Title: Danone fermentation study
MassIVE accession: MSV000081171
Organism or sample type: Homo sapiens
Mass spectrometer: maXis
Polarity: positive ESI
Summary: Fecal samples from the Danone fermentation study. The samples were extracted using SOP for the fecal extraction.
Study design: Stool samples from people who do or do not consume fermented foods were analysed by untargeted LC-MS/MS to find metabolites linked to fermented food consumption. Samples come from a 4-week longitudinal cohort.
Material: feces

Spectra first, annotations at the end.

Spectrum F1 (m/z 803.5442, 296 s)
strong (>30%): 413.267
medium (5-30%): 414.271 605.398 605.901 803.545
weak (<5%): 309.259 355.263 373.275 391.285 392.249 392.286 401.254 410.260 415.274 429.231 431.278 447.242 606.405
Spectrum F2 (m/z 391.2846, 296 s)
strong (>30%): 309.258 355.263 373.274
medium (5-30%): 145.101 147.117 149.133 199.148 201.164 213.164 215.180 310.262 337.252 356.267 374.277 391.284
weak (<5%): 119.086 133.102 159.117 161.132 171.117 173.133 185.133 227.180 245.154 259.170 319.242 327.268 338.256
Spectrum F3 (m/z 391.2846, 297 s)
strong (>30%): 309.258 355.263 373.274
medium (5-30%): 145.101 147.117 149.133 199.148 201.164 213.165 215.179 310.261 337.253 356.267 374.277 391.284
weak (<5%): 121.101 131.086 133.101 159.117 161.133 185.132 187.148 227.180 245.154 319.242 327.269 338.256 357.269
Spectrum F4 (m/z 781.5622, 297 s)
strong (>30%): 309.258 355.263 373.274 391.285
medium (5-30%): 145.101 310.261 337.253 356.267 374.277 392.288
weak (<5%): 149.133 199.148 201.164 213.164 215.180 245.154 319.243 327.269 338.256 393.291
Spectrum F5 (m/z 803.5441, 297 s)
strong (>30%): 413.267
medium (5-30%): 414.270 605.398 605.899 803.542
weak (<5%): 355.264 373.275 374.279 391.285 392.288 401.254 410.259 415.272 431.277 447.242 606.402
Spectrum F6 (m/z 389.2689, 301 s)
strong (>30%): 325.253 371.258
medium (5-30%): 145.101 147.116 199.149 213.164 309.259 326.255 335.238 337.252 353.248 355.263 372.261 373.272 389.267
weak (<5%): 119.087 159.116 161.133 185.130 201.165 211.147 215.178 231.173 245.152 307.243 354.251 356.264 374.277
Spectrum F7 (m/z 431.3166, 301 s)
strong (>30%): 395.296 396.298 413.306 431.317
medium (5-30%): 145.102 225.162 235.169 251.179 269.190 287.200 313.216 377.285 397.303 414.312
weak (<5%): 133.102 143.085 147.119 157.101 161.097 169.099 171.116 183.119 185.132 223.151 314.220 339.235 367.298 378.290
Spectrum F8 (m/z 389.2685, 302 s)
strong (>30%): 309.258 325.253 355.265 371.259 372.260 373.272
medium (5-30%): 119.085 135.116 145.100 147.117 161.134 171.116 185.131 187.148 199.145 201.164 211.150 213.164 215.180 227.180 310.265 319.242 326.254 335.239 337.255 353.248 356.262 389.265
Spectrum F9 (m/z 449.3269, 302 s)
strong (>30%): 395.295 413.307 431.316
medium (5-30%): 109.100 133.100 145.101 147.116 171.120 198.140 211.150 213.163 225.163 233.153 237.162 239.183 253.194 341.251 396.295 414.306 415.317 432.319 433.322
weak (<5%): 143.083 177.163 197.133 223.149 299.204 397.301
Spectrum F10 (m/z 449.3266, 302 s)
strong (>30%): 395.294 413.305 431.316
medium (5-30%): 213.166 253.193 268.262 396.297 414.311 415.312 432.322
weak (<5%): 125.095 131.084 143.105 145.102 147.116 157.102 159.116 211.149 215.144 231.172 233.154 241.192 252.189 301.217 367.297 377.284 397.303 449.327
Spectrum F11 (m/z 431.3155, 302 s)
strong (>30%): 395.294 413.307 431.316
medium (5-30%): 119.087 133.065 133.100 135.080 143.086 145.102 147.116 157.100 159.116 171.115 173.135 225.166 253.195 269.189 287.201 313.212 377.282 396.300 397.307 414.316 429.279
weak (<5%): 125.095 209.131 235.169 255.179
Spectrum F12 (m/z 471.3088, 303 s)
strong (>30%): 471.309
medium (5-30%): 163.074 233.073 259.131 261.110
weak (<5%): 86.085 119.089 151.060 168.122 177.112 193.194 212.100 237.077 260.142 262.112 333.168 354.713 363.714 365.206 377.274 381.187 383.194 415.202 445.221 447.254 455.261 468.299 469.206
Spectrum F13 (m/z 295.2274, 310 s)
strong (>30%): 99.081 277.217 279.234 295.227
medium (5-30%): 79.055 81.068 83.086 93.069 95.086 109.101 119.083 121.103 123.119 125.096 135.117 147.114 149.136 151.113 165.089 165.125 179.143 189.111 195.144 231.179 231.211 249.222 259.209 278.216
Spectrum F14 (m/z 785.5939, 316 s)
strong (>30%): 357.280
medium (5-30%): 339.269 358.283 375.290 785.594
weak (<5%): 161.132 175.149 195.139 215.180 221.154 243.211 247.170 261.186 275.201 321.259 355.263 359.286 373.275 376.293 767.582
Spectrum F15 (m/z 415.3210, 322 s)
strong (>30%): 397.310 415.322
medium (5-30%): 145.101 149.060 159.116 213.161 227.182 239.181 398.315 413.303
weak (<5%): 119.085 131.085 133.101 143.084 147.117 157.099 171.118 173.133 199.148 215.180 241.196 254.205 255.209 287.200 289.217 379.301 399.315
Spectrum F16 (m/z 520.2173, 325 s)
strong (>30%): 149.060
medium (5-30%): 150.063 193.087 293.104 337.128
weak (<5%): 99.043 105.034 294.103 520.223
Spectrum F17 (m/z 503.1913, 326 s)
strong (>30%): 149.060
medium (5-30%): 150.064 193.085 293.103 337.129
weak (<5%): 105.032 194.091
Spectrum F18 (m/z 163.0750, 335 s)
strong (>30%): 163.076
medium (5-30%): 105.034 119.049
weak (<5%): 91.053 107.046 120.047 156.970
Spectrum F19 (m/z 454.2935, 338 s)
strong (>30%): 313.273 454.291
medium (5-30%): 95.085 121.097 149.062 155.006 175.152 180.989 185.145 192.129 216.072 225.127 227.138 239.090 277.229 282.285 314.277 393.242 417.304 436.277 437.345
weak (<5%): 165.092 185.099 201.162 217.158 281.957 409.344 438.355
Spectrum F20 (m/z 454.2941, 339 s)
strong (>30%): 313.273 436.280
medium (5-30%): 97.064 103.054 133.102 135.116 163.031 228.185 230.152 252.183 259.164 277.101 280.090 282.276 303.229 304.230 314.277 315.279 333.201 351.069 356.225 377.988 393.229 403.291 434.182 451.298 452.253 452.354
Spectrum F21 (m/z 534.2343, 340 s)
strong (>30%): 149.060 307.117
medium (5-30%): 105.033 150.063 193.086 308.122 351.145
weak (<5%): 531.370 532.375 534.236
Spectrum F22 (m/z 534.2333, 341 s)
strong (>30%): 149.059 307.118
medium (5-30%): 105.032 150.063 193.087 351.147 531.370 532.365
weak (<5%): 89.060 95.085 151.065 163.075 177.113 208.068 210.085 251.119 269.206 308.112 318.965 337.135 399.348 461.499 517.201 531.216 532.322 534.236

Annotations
F1 (803.5442): Composition C48H76NaO8+; not identified further. Class: Steroids and steroid derivatives.
Peak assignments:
413.267 C24H38NaO4+
803.545 C48H76NaO8+ (precursor)
F2 (391.2846): [M+H]+ of 12-Ketolithocholic acid (C24H38O4); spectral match. CC(CCC(=O)O)C1CCC2C3CCC4CC(O)CCC4(C)C3CC(=O)C12C. Belongs to Lipids and lipid-like molecules / Steroids and steroid derivatives.
Peak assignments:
145.101 C11H13+
149.133 C11H17+
161.132 C12H17+
199.148 C15H19+
201.164 C15H21+
213.164 C16H21+
215.180 C16H23+
227.180 C17H23+
245.154 C16H21O2+
259.170 C17H23O2+
309.258 C23H33+
319.242 C24H31+
327.268 C23H35O+
337.252 C24H33O+
355.263 C24H35O2+
373.274 C24H37O3+
391.284 C24H39O4+ (precursor)
F3 (391.2846): Level 2: 12-Ketolithocholic acid | C24H38O4 | [M+H]+ | CC(CCC(=O)O)C1CCC2C3CCC4CC(O)CCC4(C)C3CC(=O)C12C. Compound class: Lipids and lipid-like molecules > Steroids and steroid derivatives.
Peak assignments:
145.101 C11H13+
149.133 C11H17+
161.133 C12H17+
199.148 C15H19+
201.164 C15H21+
213.165 C16H21+
215.179 C16H23+
227.180 C17H23+
245.154 C16H21O2+
309.258 C23H33+
319.242 C24H31+
327.269 C23H35O+
337.253 C24H33O+
355.263 C24H35O2+
373.274 C24H37O3+
391.284 C24H39O4+ (precursor)
F4 (781.5622): Composition C48H77O8+; not identified further. Class: Steroids and steroid derivatives.
Peak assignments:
145.101 C11H13+
215.180 C16H23+
309.258 C23H33+
337.253 C24H33O+
355.263 C24H35O2+
373.274 C24H37O3+
391.285 C24H39O4+
F5 (803.5441): Composition C48H76NaO8+; not identified further. Class: Steroids and steroid derivatives.
Peak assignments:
413.267 C24H38NaO4+
431.277 C24H40NaO5+
803.542 C48H76NaO8+ (precursor)
F6 (389.2689): Composition C24H37O4+; not identified further. Class: Steroids and steroid derivatives.
Possible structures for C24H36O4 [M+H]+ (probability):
3,12-Diketocholanic acid, CC(CCC(=O)O)C1CCC2C3CCC4CC(=O)CCC4(C)C3CC(=O)C12C, p=20%
not listed, p=80%
Peak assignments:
145.101 C11H13+
147.116 C11H15+
159.116 C12H15+
199.149 C15H19+
213.164 C16H21+
307.243 C23H31+
309.259 C23H33+
325.253 C23H33O+
335.238 C24H31O+
353.248 C24H33O2+
371.258 C24H35O3+
389.267 C24H37O4+ (precursor)
F7 (431.3166): Composition C27H43O4+; not identified further. Class: Steroids and steroid derivatives.
Peak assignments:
143.085 C11H11+
145.102 C11H13+
235.169 C15H23O2+
269.190 C19H25O+
287.200 C19H27O2+
313.216 C21H29O2+
367.298 C26H39O+
377.285 C27H37O+
395.296 C27H39O2+
413.306 C27H41O3+
431.317 C27H43O4+ (precursor)
F8 (389.2685): Composition C24H37O4+; not identified further. Class: Steroids and steroid derivatives.
Possible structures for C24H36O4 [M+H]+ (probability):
3,12-Diketocholanic acid, CC(CCC(=O)O)C1CCC2C3CCC4CC(=O)CCC4(C)C3CC(=O)C12C, p=20%
not listed, p=80%
Peak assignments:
135.116 C10H15+
145.100 C11H13+
147.117 C11H15+
171.116 C13H15+
187.148 C14H19+
201.164 C15H21+
213.164 C16H21+
215.180 C16H23+
227.180 C17H23+
309.258 C23H33+
310.265 C23H34+•
325.253 C23H33O+
353.248 C24H33O2+
371.259 C24H35O3+
389.265 C24H37O4+ (precursor)
F9 (449.3269): Composition C27H45O5+; not identified further. Class: Steroids and steroid derivatives.
Peak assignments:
109.100 C8H13+
145.101 C11H13+
197.133 C15H17+
213.163 C16H21+
223.149 C17H19+
225.163 C17H21+
233.153 C15H21O2+
395.295 C27H39O2+
431.316 C27H43O4+
F10 (449.3266): Composition C27H45O5+; not identified further. Class: Steroids and steroid derivatives.
Peak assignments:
395.294 C27H39O2+
413.305 C27H41O3+
431.316 C27H43O4+
449.327 C27H45O5+ (precursor)
F11 (431.3155): Composition C27H43O4+; not identified further. Class: Steroids and steroid derivatives.
Peak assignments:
133.065 C9H9O+
135.080 C9H11O+
143.086 C11H11+
145.102 C11H13+
159.116 C12H15+
235.169 C15H23O2+
253.195 C19H25+
269.189 C19H25O+
287.201 C19H27O2+
395.294 C27H39O2+
431.316 C27H43O4+ (precursor)
F12 (471.3088): Composition C27H44NaO5+; not identified further. Another ion of the same compound would help confirm this.
Peak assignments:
151.060 C5H11O5+
163.074 C8H12NaO2+
237.077 C12H13O5+
259.131 C14H20NaO3+
261.110 C13H18NaO4+
333.168 C17H26NaO5+
471.309 C27H44NaO5+ (precursor)
F13 (295.2274): Composition C18H31O3+; not identified further.
Peak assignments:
79.055 C6H7+
83.086 C6H11+
93.069 C7H9+
95.086 C7H11+
99.081 C6H11O+
109.101 C8H13+
125.096 C8H13O+
135.117 C10H15+
179.143 C12H19O+
231.211 C17H27+
249.222 C17H29O+
277.217 C18H29O2+
F14 (785.5939): Composition C48H81O8+; not identified further. Class: Steroids and steroid derivatives.
Peak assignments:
339.269 C24H35O+
357.280 C24H37O2+
375.290 C24H39O3+
785.594 C48H81O8+ (precursor)
F15 (415.3210): Composition C27H43O3+; not identified further. Class: Steroids and steroid derivatives.
Peak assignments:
145.101 C11H13+
149.060 C9H9O2+
159.116 C12H15+
199.148 C15H19+
287.200 C19H27O2+
289.217 C19H29O2+
397.310 C27H41O2+
415.322 C27H43O3+ (precursor)
F16 (520.2173): C26H34NO10+; most likely C26H30O10 as [M+NH4]+. No structure assigned. Class: Benzene and substituted derivatives.
Possible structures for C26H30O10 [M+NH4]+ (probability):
O=C(CCC(=O)OCCOCCOC(=O)c1ccccc1)OCCOCCOC(=O)c1ccccc1 (in silico), p=23%
not listed, p=77%
Peak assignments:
105.034 C7H5O+
149.060 C9H9O2+
293.104 C18H15NO3+•
337.128 C17H21O7+
520.223 C26H34NO10+ (precursor)
F17 (503.1913): C26H31O10+; most likely C26H30O10 as [M+H]+. No structure assigned. Class: Benzene and substituted derivatives.
Possible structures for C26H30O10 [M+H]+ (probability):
O=C(CCC(=O)OCCOCCOC(=O)c1ccccc1)OCCOCCOC(=O)c1ccccc1 (in silico), p=22%
not listed, p=78%
Peak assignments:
149.060 C9H9O2+
193.085 C11H13O3+
337.129 C17H21O7+
F18 (163.0750): Composition C10H11O2+; not identified further.
Peak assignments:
105.034 C7H5O+
119.049 C8H7O+
163.076 C10H11O2+ (precursor)
F19 (454.2935): Level 3: LPE 16:0 | C21H44NO7P | [M+H]+. Branching and the place of the chain on the backbone are not determined.
Peak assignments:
95.085 C7H11+
165.092 C10H13O2+
180.989 C4H6O6P+
225.127 C16H17O+
313.273 C19H37O3+
454.291 C21H45NO7P+ (precursor)
F20 (454.2941): LPE 16:0, C21H44NO7P, [M+H]+; lysophosphatidylethanolamine by its class-specific fragments.
Peak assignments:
97.064 C6H9O+
103.054 C8H7+
133.102 C10H13+
135.116 C10H15+
313.273 C19H37O3+
F21 (534.2343): C27H36NO10+; most likely C27H32O10 as [M+NH4]+. No structure assigned. Class: Benzene and substituted derivatives.
Possible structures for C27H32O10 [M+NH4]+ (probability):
O=C(CCCC(=O)OCCOCCOC(=O)c1ccccc1)OCCOCCOC(=O)c1ccccc1 (in silico), p=20%
not listed, p=80%
Peak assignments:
105.033 C7H5O+
149.060 C9H9O2+
193.086 C11H13O3+
307.117 C16H19O6+
534.236 C27H36NO10+ (precursor)
F22 (534.2333): C27H36NO10+; most likely C27H32O10 as [M+NH4]+. No structure assigned. Class: Benzene and substituted derivatives.
Possible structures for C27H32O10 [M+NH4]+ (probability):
O=C(CCCC(=O)OCCOCCOC(=O)c1ccccc1)OCCOCCOC(=O)c1ccccc1 (in silico), p=20%
not listed, p=80%
Peak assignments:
89.060 C4H9O2+
149.059 C9H9O2+
177.113 C8H17O4+
193.087 C11H13O3+
307.118 C16H19O6+
534.236 C27H36NO10+ (precursor)
